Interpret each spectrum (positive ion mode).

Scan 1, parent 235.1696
235.169,100 [precursor] 217.159,17 [C15H21O+] 189.164,20 [C14H21+] 179.107,15 [C11H15O2+] 133.101,12 [C10H13+]
119.086,10 [C9H11+] 107.086,10 [C8H11+] 105.070,12 [C8H9+] 95.086,11 [C7H11+] 57.071,13 [C4H9+]
Best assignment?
The ion is C15H23O2+. Retention time: 20 s.

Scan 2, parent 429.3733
429.373,100 [precursor] 411.363,18 [C29H47O+] 175.112,12 [C12H15O+] 159.117,10 [C12H15+] 157.101,13 [C12H13+]
109.102,10 [C8H13+] 95.086,19 [C7H11+] 81.071,15 [C6H9+] 80.949,11 57.071,9 [C4H9+]
Annotation?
The ion is C29H49O2+. Retention time: 40 s.

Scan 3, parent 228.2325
228.232,100 [precursor] 186.185,32 [C11H24NO+] 182.096,5 151.148,2 [C11H19+] 116.107,2 [C6H14NO+]
109.102,2 [C8H13+] 97.102,2 [C7H13+] 95.086,4 [C7H11+] 86.097,2 [C5H12N+] 81.070,2 [C6H9+]
Which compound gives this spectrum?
C14H30NO+; most likely C14H29NO as [M+H]+. No structure assigned. Retention time: 29 s.
Chance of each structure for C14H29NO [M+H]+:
N-propan-2-ylundecanamide, CCCCCCCCCCC(=O)NC(C)C, p=19%
N-propylundecanamide, CCCCCCCCCCC(=O)NCCC, p=8%
NN-Dimethyllauramide, CCCCCCCCCCCC(=O)N(C)C, p=4%
not listed, p=69%

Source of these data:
MS platform: Q Exactive
This injection: run type: standard; material: phenylalanine-conjugated bile acid standard
Data set: ApoE KO additional experiments with bile acids
MassIVE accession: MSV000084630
